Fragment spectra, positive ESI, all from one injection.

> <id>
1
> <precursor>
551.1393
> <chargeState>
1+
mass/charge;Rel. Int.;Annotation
311.0539;1154;
323.0548;1127;C18H11O6+
341.0658;1938;C18H13O7+
353.0656;1511;C19H13O7+
365.0656;2649;
367.0800;211;
371.0738;600;
377.0650;1055;
379.0807;442;
383.0773;551;C20H15O8+
389.0661;743;C22H13O7+
395.0761;7515;
401.0836;293;
407.0761;5386;C22H15O8+
413.0867;4495;C21H17O9+
419.0762;788;C23H15O8+
421.0933;213;
425.0865;7212;C22H17O9+
431.0814;851;C17H19O13+
433.0934;528;C24H17O8+
437.0869;1056;C23H17O9+
443.0978;4094;C22H19O10+
449.0869;4177;C24H17O9+
455.0978;357;
461.0869;2856;C25H17O9+ (loss of H10O5)
467.0972;4448;C24H19O10+ (loss of CH8O4)
479.0972;4460;C25H19O10+ (loss of H8O4)
485.0363;217;
485.1078;4438;C24H21O11+ (loss of CH6O3)
497.1078;10000;C25H21O11+ (loss of 3 H2O)
515.1189;6001;C25H23O12+ (loss of 2 H2O)
533.1288;2115;C25H25O13+ (loss of H2O)
551.1378;697;precursor
//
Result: C25H27O14+; most likely C25H26O14 as [M+H]+. No structure assigned. Likely class: Flavonoids. Confidence 0.99. Elutes at 243 s.
Ranked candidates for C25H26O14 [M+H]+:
6,8-Di-C-arabionopyranosylluteolin, O=c1cc(-c2ccc(O)c(O)c2)oc2c(C3OCC(O)C(O)C3O)c(O)c(C3OCC(O)C(O)C3O)c(O)c12 20%
something else 80%

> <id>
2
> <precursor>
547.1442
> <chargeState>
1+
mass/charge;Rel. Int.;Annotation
295.0600;1818;C17H11O5+
307.0596;1025;C18H11O5+
325.0703;2212;C18H13O6+
335.0913;274;
337.0705;963;C19H13O6+
349.0706;4060;C20H13O6+
361.0703;1393;
363.0863;471;C21H15O6+
367.0808;290;
373.0701;748;
379.0812;7241;C21H15O7+
391.0809;5444;
397.0917;1575;C21H17O8+
403.0809;2454;C23H15O7+
405.0970;230;
409.0916;8584;C22H17O8+
415.0786;973;
417.0959;362;
421.0919;1137;C23H17O8+
427.1025;10000;C22H19O9+
429.0954;289;
433.0916;4172;C24H17O8+
439.1003;565;
445.0913;1870;C25H17O8+
451.1009;1282;
457.0956;1024;
463.1024;2954;C25H19O9+ (loss of CH8O4)
469.1115;831;
475.1018;1490;C26H19O9+ (loss of H8O4)
481.1127;8970;C25H21O10+ (loss of CH6O3)
493.1127;2524;C26H21O10+ (loss of 3 H2O)
499.1234;4045;C25H23O11+ (loss of CH4O2)
511.1237;8994;C26H23O11+ (loss of 2 H2O)
529.1336;3708;C26H25O12+ (loss of H2O)
547.1440;1887;precursor
//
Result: Composition C26H27O13+; not identified further. Likely class: Flavonoids. Confidence 1.00. Elutes at 243 s.

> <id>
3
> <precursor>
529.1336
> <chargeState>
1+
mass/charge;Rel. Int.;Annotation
295.0602;3447;C17H11O5+
307.0599;1775;C18H11O5+
321.0772;279;
325.0703;1790;C18H13O6+
335.0913;311;
337.0706;800;C19H13O6+
349.0706;4597;C20H13O6+
361.0703;2422;C21H13O6+
363.0864;1018;C21H15O6+
367.0815;634;C20H15O7+
373.0705;1371;
379.0810;5649;C21H15O7+
387.0874;414;C23H15O6+
391.0807;8535;C22H15O7+
397.0901;553;
401.1012;417;C24H17O6+
403.0800;1088;
405.0982;401;C23H17O7+
409.0918;6797;C22H17O8+
415.0806;2034;C24H15O7+
417.0967;350;
421.0919;1512;C23H17O8+
427.1026;5947;C22H19O9+
429.0954;512;
433.0916;5425;C24H17O8+ (loss of C2H8O4)
439.1041;659;C23H19O9+ (loss of C3H6O3)
445.0910;2089;C25H17O8+ (loss of CH8O4)
447.1068;334;
451.1026;341;
457.0913;1727;C26H17O8+ (loss of H8O4)
463.1018;1164;C25H19O9+ (loss of CH6O3)
475.1023;2312;C26H19O9+ (loss of 3 H2O)
481.1129;2798;C25H21O10+ (loss of CH4O2)
493.1128;3989;C26H21O10+ (loss of 2 H2O)
511.1236;10000;C26H23O11+ (loss of H2O)
529.1342;3289;precursor
//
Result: Composition C26H25O12+; not identified further. Likely class: Flavonoids. Confidence 0.93. Elutes at 243 s.

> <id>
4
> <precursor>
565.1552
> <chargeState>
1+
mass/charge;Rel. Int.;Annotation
295.0599;1698;C17H11O5+
307.0600;1442;C18H11O5+
313.0717;222;C17H13O6+
325.0707;2632;C18H13O6+
337.0704;1469;C19H13O6+
349.0708;3022;
355.0804;870;
361.0708;1011;
363.0856;423;
367.0811;545;C20H15O7+
373.0726;561;
379.0809;5640;
385.0932;202;
391.0809;6011;
403.0815;1254;C23H15O7+
409.0917;9609;
415.0792;750;
421.0911;801;C23H17O8+
427.1026;10000;C22H19O9+
433.0919;3276;C24H17O8+
439.1027;692;C23H19O9+
445.0941;1204;
457.1127;1362;
463.1014;1704;C25H19O9+
475.1062;1466;
481.1129;5459;C25H21O10+ (loss of CH8O4)
493.1125;1957;C26H21O10+ (loss of H8O4)
499.1236;2888;C25H23O11+ (loss of CH6O3)
511.1238;8188;C26H23O11+ (loss of 3 H2O)
529.1341;3530;C26H25O12+ (loss of 2 H2O)
547.1443;1573;
565.1554;657;precursor
//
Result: Level 2: Isoschaftoside | C26H28O14 | [M+H]+ | O=c1cc(-c2ccc(O)cc2)oc2c(C3OC(CO)C(O)C(O)C3O)c(O)c(C3OCC(O)C(O)C3O)c(O)c12 Alternative with the same formula: Schaftoside (O=c1cc(-c2ccc(O)cc2)oc2c(C3OCC(O)C(O)C3O)c(O)c(C3OC(CO)C(O)C(O)C3O)c(O)c12). Compound class: Phenylpropanoids and polyketides > Flavonoids. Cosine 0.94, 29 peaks. Elutes at 244 s.

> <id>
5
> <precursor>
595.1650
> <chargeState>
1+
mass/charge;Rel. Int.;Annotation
295.0607;2280;C17H11O5+
307.0600;2402;C18H11O5+
313.0708;511;C17H13O6+
325.0705;7017;C18H13O6+
337.0708;3379;C19H13O6+
349.0708;3948;
355.0813;3469;C19H15O7+
361.0710;745;
365.1026;377;C21H17O6+
367.0825;630;C20H15O7+
379.0813;8491;
391.0815;4280;
403.0812;3376;
409.0918;8940;
415.0898;494;
417.0963;444;
421.0924;5073;
427.1026;9365;C22H19O9+
433.0920;1213;C24H17O8+
439.1023;6885;
445.0955;2290;
451.1021;565;
457.1133;10000;C23H21O10+
463.1019;2932;C25H19O9+
475.1212;2067;
481.1132;6562;C25H21O10+
487.1034;1277;
493.1128;1227;C26H21O10+
499.1235;4250;C25H23O11+ (loss of C2H8O4)
505.1141;1982;C27H21O10+ (loss of H10O5)
511.1234;3887;C26H23O11+ (loss of CH8O4)
523.1235;4192;C27H23O11+ (loss of H8O4)
529.1335;1904;
541.1337;4612;C27H25O12+ (loss of 3 H2O)
559.1454;3225;C27H27O13+ (loss of 2 H2O)
577.1554;1202;
//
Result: C27H30O15, seen as [M+H]+. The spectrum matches Vicenin 2, C(O)C1OC(c2c(O)c(C3OC(CO)C(O)C(O)C3O)c3oc(-c4ccc(O)cc4)cc(=O)c3c2O)C(O)C(O)C1O (MSI level 2). Compound class: Phenylpropanoids and polyketides / Flavonoids. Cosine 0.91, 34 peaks. Elutes at 244 s.

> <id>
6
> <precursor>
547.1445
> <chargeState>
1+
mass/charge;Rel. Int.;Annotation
295.0600;1799;C17H11O5+
307.0598;916;C18H11O5+
325.0708;2147;C18H13O6+
337.0706;975;C19H13O6+
349.0706;4084;C20H13O6+
351.0888;222;
361.0697;1488;
363.0861;470;C21H15O6+
367.0812;454;C20H15O7+
373.0715;634;
375.0857;291;
379.0811;6694;C21H15O7+
387.0868;216;
391.0808;5942;
397.0909;371;
403.0811;2120;C23H15O7+
405.0965;257;
409.0917;7349;C22H17O8+
415.0805;1176;C24H15O7+
417.0948;395;
421.0930;878;C23H17O8+
427.1023;10000;C22H19O9+
433.0915;4219;C24H17O8+
439.1019;545;C23H19O9+
445.0915;1853;C25H17O8+
451.1039;464;C24H19O9+ (loss of C2H8O4)
457.0931;811;C26H17O8+ (loss of H10O5)
463.1024;2856;C25H19O9+ (loss of CH8O4)
475.1024;1797;C26H19O9+ (loss of H8O4)
481.1128;9585;C25H21O10+ (loss of CH6O3)
493.1124;2140;C26H21O10+ (loss of 3 H2O)
499.1231;3728;C25H23O11+ (loss of CH4O2)
511.1235;8896;C26H23O11+ (loss of 2 H2O)
529.0537;231;
529.1345;3748;C26H25O12+ (loss of H2O)
547.1448;1891;precursor
//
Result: Composition C26H27O13+; not identified further. Likely class: Flavonoids. Confidence 1.00. Elutes at 244 s.

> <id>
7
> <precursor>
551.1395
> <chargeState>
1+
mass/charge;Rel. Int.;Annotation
311.0548;1080;C17H11O6+
323.0548;1315;C18H11O6+
341.0656;2205;C18H13O7+
353.0654;1354;C19H13O7+
365.0653;2314;
371.0750;430;
377.0654;1016;
379.0830;414;
383.0770;582;C20H15O8+
389.0665;600;C22H13O7+
395.0760;7368;
401.0853;247;
407.0761;5244;C22H15O8+
413.0864;4092;C21H17O9+
419.0760;833;C23H15O8+
421.0920;307;
425.0866;6821;C22H17O9+
431.0834;842;C17H19O13+
433.0914;465;C24H17O8+
437.0867;697;C23H17O9+
443.0974;3945;C22H19O10+
449.0869;4294;C24H17O9+
455.0960;253;
461.0883;2551;C25H17O9+ (loss of H10O5)
467.0973;5068;C24H19O10+ (loss of CH8O4)
479.0973;4016;C25H19O10+ (loss of H8O4)
485.1081;5317;C24H21O11+ (loss of CH6O3)
497.1078;10000;C25H21O11+ (loss of 3 H2O)
515.1185;6240;C25H23O12+ (loss of 2 H2O)
533.1284;2104;C25H25O13+ (loss of H2O)
551.1381;730;precursor
//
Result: C25H27O14+; most likely C25H26O14 as [M+H]+. No structure assigned. Likely class: Flavonoids. Confidence 0.99. Elutes at 244 s.
Ranked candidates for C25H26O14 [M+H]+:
6,8-Di-C-arabionopyranosylluteolin, O=c1cc(-c2ccc(O)c(O)c2)oc2c(C3OCC(O)C(O)C3O)c(O)c(C3OCC(O)C(O)C3O)c(O)c12 20%
something else 80%

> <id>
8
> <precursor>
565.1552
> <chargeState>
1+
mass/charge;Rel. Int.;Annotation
295.0598;2069;C17H11O5+
307.0606;1362;C18H11O5+
325.0705;3042;C18H13O6+
337.0701;1622;C19H13O6+
349.0703;3455;
355.0814;1254;C19H15O7+
361.0684;1162;
363.0853;427;
367.0815;853;C20H15O7+
373.0713;549;
379.0811;6870;
391.0811;5742;
391.1321;316;
397.0890;538;
401.1053;388;
403.0807;1271;C23H15O7+
405.0929;334;
409.0916;10000;
415.0850;856;
421.0913;1053;C23H17O8+
427.1025;9917;C22H19O9+
427.1615;283;
433.0919;3442;C24H17O8+
439.1021;741;C23H19O9+
445.0929;1538;C25H17O8+
451.1014;387;
457.1088;1528;
463.1017;1936;C25H19O9+
475.1090;1857;C19H23O14+ (loss of C7H6)
481.1129;6128;C25H21O10+ (loss of CH8O4)
493.1138;2412;C26H21O10+ (loss of H8O4)
499.1231;3418;C25H23O11+ (loss of CH6O3)
511.1238;8521;C26H23O11+ (loss of 3 H2O)
529.1344;3904;C26H25O12+ (loss of 2 H2O)
547.1459;1797;
565.1529;585;precursor
//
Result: Neutral formula C26H28O14 ([M+H]+); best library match Isoschaftoside, SMILES O=c1cc(-c2ccc(O)cc2)oc2c(C3OC(CO)C(O)C(O)C3O)c(O)c(C3OCC(O)C(O)C3O)c(O)c12. The isomer Schaftoside (O=c1cc(-c2ccc(O)cc2)oc2c(C3OCC(O)C(O)C3O)c(O)c(C3OC(CO)C(O)C(O)C3O)c(O)c12) fits about as well. Class: Phenylpropanoids and polyketides / Flavonoids. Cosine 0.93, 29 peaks. Elutes at 245 s.

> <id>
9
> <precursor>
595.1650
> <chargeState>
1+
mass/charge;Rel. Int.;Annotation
295.0609;1100;C17H11O5+
307.0605;709;C18H11O5+
325.0706;3101;C18H13O6+
337.0709;1755;C19H13O6+
349.0707;1256;
355.0809;2649;C19H15O7+
361.0707;497;
367.0809;1078;C20H15O7+
379.0812;4458;
391.0808;2600;
393.0977;504;
397.0907;532;
403.0801;948;
409.0916;6724;
421.0913;5596;
427.1027;3840;C22H19O9+
433.0915;998;C24H17O8+
439.1023;8633;
445.0919;1497;C25H17O8+
451.1019;828;
457.1130;10000;C23H21O10+
463.1021;3103;C25H19O9+
469.1109;712;
475.1106;1597;
481.1130;3721;C25H21O10+
487.1138;1212;
493.1119;1497;C26H21O10+
499.1235;938;C25H23O11+ (loss of C2H8O4)
505.1137;1749;C27H21O10+ (loss of H10O5)
511.1237;4971;C26H23O11+ (loss of CH8O4)
523.1235;3088;C27H23O11+ (loss of H8O4)
529.1339;2499;
541.1343;7495;C27H25O12+ (loss of 3 H2O)
559.1437;3750;C27H27O13+ (loss of 2 H2O)
577.1551;2111;
595.1655;734;precursor
//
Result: C27H30O15, [M+H]+: Vicenin 2 or an isomer (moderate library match). OC1C(CO)OC(c2c(O)c(C3OC(CO)C(O)C(O)C3O)c(O)c3c(=O)cc(-c4ccc(O)cc4)oc23)C(O)C1O The isomer 5,7-dihydroxy-3-(4-hydroxyphenyl)-6,8-bis[3,4,5-trihydroxy-6-(hydroxymethyl)oxan-2-yl]chromen-4-one (O=c1c(-c2ccc(O)cc2)coc2c(C3OC(CO)C(O)C(O)C3O)c(O)c(C3OC(CO)C(O)C(O)C3O)c(O)c12) fits about as well. Compound class: Phenylpropanoids and polyketides > Flavonoids. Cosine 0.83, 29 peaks. Elutes at 245 s.

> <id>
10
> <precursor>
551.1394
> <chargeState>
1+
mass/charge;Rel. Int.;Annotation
311.0550;1089;C17H11O6+
323.0550;1188;C18H11O6+
341.0653;2032;C18H13O7+
353.0652;1410;C19H13O7+
365.0653;2377;
371.0759;512;C19H15O8+
377.0650;801;
379.0804;388;
383.0754;562;C20H15O8+
389.0644;759;
395.0760;7012;
401.0879;310;
407.0758;5103;C22H15O8+
413.0864;4199;C21H17O9+
419.0753;888;C23H15O8+
421.0923;279;
425.0865;7075;C22H17O9+
431.0810;818;
433.0919;493;C24H17O8+
437.0866;739;C23H17O9+
443.0974;3711;C22H19O10+
449.0865;4626;C24H17O9+
455.0944;206;
461.0883;2683;C25H17O9+ (loss of H10O5)
467.0973;4661;C24H19O10+ (loss of CH8O4)
479.0970;4094;C25H19O10+ (loss of H8O4)
485.1079;5435;C24H21O11+ (loss of CH6O3)
497.1075;10000;C25H21O11+ (loss of 3 H2O)
515.1183;5952;C25H23O12+ (loss of 2 H2O)
533.1290;2328;C25H25O13+ (loss of H2O)
551.1387;1126;precursor
//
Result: C25H27O14+; most likely C25H26O14 as [M+H]+. No structure assigned. Likely class: Flavonoids. Confidence 0.99. Elutes at 245 s.
Ranked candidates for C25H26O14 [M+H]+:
6,8-Di-C-arabionopyranosylluteolin, O=c1cc(-c2ccc(O)c(O)c2)oc2c(C3OCC(O)C(O)C3O)c(O)c(C3OCC(O)C(O)C3O)c(O)c12 20%
something else 80%

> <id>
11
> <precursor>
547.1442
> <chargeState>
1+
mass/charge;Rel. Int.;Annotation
295.0602;2133;C17H11O5+
307.0602;1642;C18H11O5+
325.0703;3123;C18H13O6+
337.0705;1476;C19H13O6+
349.0704;4785;C20H13O6+
351.0851;317;
361.0698;1670;
363.0860;696;C21H15O6+
367.0810;392;
373.0706;649;
375.0873;357;
379.0810;10000;C21H15O7+
391.0809;6235;
397.0913;4097;C21H17O8+
403.0806;2654;C23H15O7+
405.0996;321;
409.0918;8320;C22H17O8+
415.0810;1169;C24H15O7+
417.0963;359;
421.0906;1617;
427.1026;9634;C22H19O9+
429.0959;312;
433.0920;5454;C24H17O8+
439.1013;1125;
445.0914;2286;C25H17O8+
451.1023;3494;C24H19O9+ (loss of C2H8O4)
457.1089;1614;
463.1019;2839;C25H19O9+ (loss of CH8O4)
469.1131;2622;C24H21O10+ (loss of C2H6O3)
475.1024;2203;C26H19O9+ (loss of H8O4)
481.1129;9585;C25H21O10+ (loss of CH6O3)
493.1128;3621;C26H21O10+ (loss of 3 H2O)
499.1233;4321;C25H23O11+ (loss of CH4O2)
511.1235;9492;C26H23O11+ (loss of 2 H2O)
529.1346;5229;C26H25O12+ (loss of H2O)
547.1439;4131;precursor
//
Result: Composition C26H27O13+; not identified further. Likely class: Flavonoids. Confidence 1.00. Elutes at 245 s.

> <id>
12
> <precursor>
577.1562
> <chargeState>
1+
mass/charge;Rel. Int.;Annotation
295.0588;613;
307.0597;581;C18H11O5+
325.0703;1163;C18H13O6+
337.0700;998;C19H13O6+
349.0704;670;C20H13O6+
365.0654;1428;C20H13O7+
379.0818;1792;C21H15O7+
391.0809;1271;
395.0750;1082;
403.0803;936;
407.0766;653;
409.0917;5210;C22H17O8+
419.0759;1241;
421.0919;1987;
425.0876;565;C22H17O9+
427.1024;5864;C22H19O9+
439.1027;2815;C23H19O9+
445.0964;613;
449.0797;612;
457.1128;5532;C23H21O10+
461.0845;599;
463.1022;2507;C25H19O9+
479.0955;635;
481.1131;10000;C25H21O10+ (loss of C2H8O4)
487.1104;618;
493.1131;1527;C26H21O10+ (loss of CH8O4)
497.1034;1322;
505.1134;1908;C27H21O10+ (loss of H8O4)
511.1241;5576;C26H23O11+ (loss of CH6O3)
515.1140;670;
523.1239;3804;C27H23O11+ (loss of 3 H2O)
529.1315;651;
541.1339;6484;C27H25O12+ (loss of 2 H2O)
543.0807;740;
559.1447;5005;C27H27O13+ (loss of H2O)
577.1540;3479;precursor
//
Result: Composition C27H29O14+; not identified further. Confidence 1.00. Elutes at 246 s.

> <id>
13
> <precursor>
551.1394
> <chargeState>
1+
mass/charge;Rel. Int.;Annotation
73.9280;205;
74.8951;249;
163.8794;267;
195.0560;230;
311.0549;1098;C17H11O6+
323.0546;1035;C18H11O6+
341.0656;2072;C18H13O7+
347.9196;258;
353.0651;1458;C19H13O7+
365.0652;2556;
371.0761;850;C19H15O8+
377.0652;678;
379.0781;423;
383.0746;693;
389.0656;896;C22H13O7+
395.0762;7017;
395.1255;444;
401.0872;294;
407.0767;5557;C22H15O8+
413.0867;4446;C21H17O9+
419.0768;1099;C23H15O8+
421.0945;406;
425.0873;6543;C22H17O9+
431.0903;957;
433.0914;452;C24H17O8+
437.0842;466;
443.0971;3721;C22H19O10+
449.0868;5151;C24H17O9+
461.0863;3105;C25H17O9+ (loss of H10O5)
467.0974;4697;C24H19O10+ (loss of CH8O4)
479.0984;3540;C25H19O10+ (loss of H8O4)
485.1075;5747;C24H21O11+ (loss of CH6O3)
497.1078;10000;C25H21O11+ (loss of 3 H2O)
515.1185;5610;C25H23O12+ (loss of 2 H2O)
533.1286;2070;C25H25O13+ (loss of H2O)
551.1383;1287;precursor
//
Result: Composition C25H27O14+; not identified further. Likely class: Flavonoids. Confidence 1.00. Elutes at 247 s.

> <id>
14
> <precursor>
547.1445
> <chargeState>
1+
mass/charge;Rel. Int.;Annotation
295.0600;1910;C17H11O5+
307.0601;1210;C18H11O5+
325.0709;3213;C18H13O6+
337.0697;1328;
349.0701;3538;C20H13O6+
361.0711;1201;
363.0865;541;C21H15O6+
367.0813;455;C20H15O7+
373.0710;438;
375.0859;338;
379.0812;10000;C21H15O7+
391.0811;3545;
397.0917;7471;C21H17O8+
403.0816;2395;C23H15O7+
405.0983;403;C23H17O7+
409.0920;5474;C22H17O8+
415.1029;1699;C21H19O9+
417.0970;329;
421.0916;2263;C23H17O8+
427.1029;3733;C22H19O9+
429.0970;322;
433.0919;4917;C24H17O8+
439.1026;1860;C23H19O9+
445.0923;1537;C25H17O8+
447.1078;375;
451.1026;5430;C24H19O9+ (loss of C2H8O4)
457.1113;2705;
463.1017;1572;C25H19O9+ (loss of CH8O4)
469.1134;4514;C24H21O10+ (loss of C2H6O3)
475.1027;2333;C26H19O9+ (loss of H8O4)
481.1131;5396;C25H21O10+ (loss of CH6O3)
493.1131;3467;C26H21O10+ (loss of 3 H2O)
499.1237;2751;C25H23O11+ (loss of CH4O2)
511.1236;6523;C26H23O11+ (loss of 2 H2O)
529.1343;4158;C26H25O12+ (loss of H2O)
547.1449;1945;precursor
//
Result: Composition C26H27O13+; not identified further. Likely class: Flavonoids. Confidence 1.00. Elutes at 247 s.

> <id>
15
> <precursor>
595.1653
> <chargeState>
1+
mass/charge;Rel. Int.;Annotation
295.0596;1229;C17H11O5+
325.0710;1650;C18H13O6+
337.0709;1278;C19H13O6+
341.0652;1991;
349.0706;1566;
353.0658;1970;
355.0803;1273;
365.0655;1958;
371.0759;1376;
379.0808;3040;
391.0814;3796;
395.0762;4575;
403.0811;1733;
409.0916;6543;
419.0739;1451;
421.0920;6094;
425.0869;1295;
427.1026;7734;C22H19O9+
433.0912;1370;C24H17O8+
439.1022;9395;
445.0958;1937;
457.1132;7739;C23H21O10+
463.1026;4387;C25H19O9+
473.1082;2225;
475.1117;2250;
481.1129;6372;C25H21O10+
487.1058;2053;
497.1075;3787;
499.1245;2590;C25H23O11+ (loss of C2H8O4)
505.1129;2585;C27H21O10+ (loss of H10O5)
511.1238;4062;C26H23O11+ (loss of CH8O4)
515.1199;1914;
523.1237;5278;C27H23O11+ (loss of H8O4)
541.1345;10000;C27H25O12+ (loss of 3 H2O)
559.1445;5664;C27H27O13+ (loss of 2 H2O)
577.1547;2327;
//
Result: [M+H]+ of C27H30O15. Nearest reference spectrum Vicenin 2, O=c1cc(-c2ccc(O)cc2)oc2c(C3OC(CO)C(O)C(O)C3O)c(O)c(C3OC(CO)C(O)C(O)C3O)c(O)c12; the fit is partial, so an isomer is as likely. Could also be 5,7-dihydroxy-3-(4-hydroxyphenyl)-6,8-bis[3,4,5-trihydroxy-6-(hydroxymethyl)oxan-2-yl]chromen-4-one (O=c1c(-c2ccc(O)cc2)coc2c(C3OC(CO)C(O)C(O)C3O)c(O)c(C3OC(CO)C(O)C(O)C3O)c(O)c12). Compound class: Phenylpropanoids and polyketides / Flavonoids. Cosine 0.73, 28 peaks. Elutes at 247 s.

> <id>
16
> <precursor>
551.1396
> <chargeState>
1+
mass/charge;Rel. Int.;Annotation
311.0552;1119;C17H11O6+
323.0546;1312;C18H11O6+
341.0656;1917;C18H13O7+
353.0651;1462;C19H13O7+
365.0658;2328;
371.0756;392;
377.0646;721;
379.0810;433;
383.0745;690;
389.0639;520;
395.0759;6558;
401.0860;290;
407.0760;5464;C22H15O8+
413.0868;4170;C21H17O9+
419.0771;656;C23H15O8+
421.0909;242;
425.0867;6743;C22H17O9+
431.0807;731;
433.0942;355;
437.0885;825;C23H17O9+
443.0978;4084;C22H19O10+
449.0869;4607;C24H17O9+
455.0982;298;
461.0884;2411;C25H17O9+ (loss of H10O5)
467.0305;228;
467.0973;4697;C24H19O10+ (loss of CH8O4)
479.0971;4082;C25H19O10+ (loss of H8O4)
485.0362;211;
485.1079;4966;C24H21O11+ (loss of CH6O3)
497.1079;10000;C25H21O11+ (loss of 3 H2O)
515.1185;5981;C25H23O12+ (loss of 2 H2O)
533.1301;1870;C25H25O13+ (loss of H2O)
551.1422;700;precursor
//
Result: C25H27O14+; most likely C25H26O14 as [M+H]+. No structure assigned. Likely class: Flavonoids. Confidence 0.99. Elutes at 248 s.
Ranked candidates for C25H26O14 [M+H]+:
6,8-Di-C-arabionopyranosylluteolin, O=c1cc(-c2ccc(O)c(O)c2)oc2c(C3OCC(O)C(O)C3O)c(O)c(C3OCC(O)C(O)C3O)c(O)c12 20%
something else 80%

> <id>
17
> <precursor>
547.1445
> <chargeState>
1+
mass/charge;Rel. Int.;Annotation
295.0602;2178;C17H11O5+
307.0601;1586;C18H11O5+
325.0705;3567;C18H13O6+
337.0705;1562;C19H13O6+
349.0706;4089;C20H13O6+
361.0717;1215;
363.0870;504;C21H15O6+
367.0805;610;C20H15O7+
373.0692;457;
375.0863;472;
379.0812;10000;C21H15O7+
391.0815;3862;
397.0916;6841;C21H17O8+
403.0806;2747;C23H15O7+
405.0969;573;C23H17O7+
409.0919;6538;C22H17O8+
415.1026;1595;C21H19O9+
417.0965;344;
421.0914;1980;C23H17O8+
427.1027;6401;C22H19O9+
430.1228;357;
433.0919;5869;C24H17O8+
439.1018;2010;C23H19O9+
445.0910;1904;C25H17O8+
447.1115;346;
451.1027;6050;C24H19O9+ (loss of C2H8O4)
457.1123;2812;C23H21O10+ (loss of C3H6O3)
463.1029;2018;C25H19O9+ (loss of CH8O4)
469.1131;4053;C24H21O10+ (loss of C2H6O3)
475.1026;2878;C26H19O9+ (loss of H8O4)
481.1130;6860;C25H21O10+ (loss of CH6O3)
493.1132;4199;C26H21O10+ (loss of 3 H2O)
499.1237;2932;C25H23O11+ (loss of CH4O2)
511.1237;8462;C26H23O11+ (loss of 2 H2O)
529.1338;5156;C26H25O12+ (loss of H2O)
547.1446;3037;precursor
//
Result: Composition C26H27O13+; not identified further. Likely class: Flavonoids. Confidence 1.00. Elutes at 248 s.

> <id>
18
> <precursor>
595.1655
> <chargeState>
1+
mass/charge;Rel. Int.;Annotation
325.0702;2274;C18H13O6+
337.0703;1715;C19H13O6+
349.0723;1025;
353.0648;1383;
355.0816;2463;C19H15O7+
365.0642;1120;
367.0800;1453;
379.0818;4089;
391.0813;3286;
395.0755;2678;
397.0919;1139;
403.0805;1035;
409.0917;7407;
419.0742;1129;
421.0919;6260;
427.1025;6626;C22H19O9+
433.0913;1685;C24H17O8+
439.1025;9302;
445.0957;2043;
457.1131;9390;C23H21O10+
463.1027;4841;C25H19O9+
473.1078;1111;
475.1110;2239;
481.1135;5239;C25H21O10+
487.1084;2102;C20H23O14+
493.1102;1418;
497.1077;2805;
499.1238;2888;C25H23O11+ (loss of C2H8O4)
505.1129;2333;C27H21O10+ (loss of H10O5)
511.1239;4612;C26H23O11+ (loss of CH8O4)
515.1198;1197;
523.1229;4299;C27H23O11+ (loss of H8O4)
529.1356;1997;
541.1342;10000;C27H25O12+ (loss of 3 H2O)
559.1447;4858;C27H27O13+ (loss of 2 H2O)
577.1536;2759;
//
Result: Formula C27H30O15, ion [M+H]+. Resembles Vicenin 2 (O=c1cc(-c2ccc(O)cc2)oc2c(C3OC(CO)C(O)C(O)C3O)c(O)c(C3OC(CO)C(O)C(O)C3O)c(O)c12) but not peak for peak; possibly an isomer. Alternative with the same formula: 5,7-dihydroxy-3-(4-hydroxyphenyl)-6,8-bis[3,4,5-trihydroxy-6-(hydroxymethyl)oxan-2-yl]chromen-4-one (O=c1c(-c2ccc(O)cc2)coc2c(C3OC(CO)C(O)C(O)C3O)c(O)c(C3OC(CO)C(O)C(O)C3O)c(O)c12). Class: Flavonoids. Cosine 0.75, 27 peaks. Elutes at 248 s.

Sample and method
Species: Erythrina herbacea
MS platform: Orbitrap Fusion
Study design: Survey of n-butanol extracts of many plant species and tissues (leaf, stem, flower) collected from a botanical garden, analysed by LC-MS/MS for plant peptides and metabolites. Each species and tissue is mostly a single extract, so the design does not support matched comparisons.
Setting: botanical garden, adult live plants
Project: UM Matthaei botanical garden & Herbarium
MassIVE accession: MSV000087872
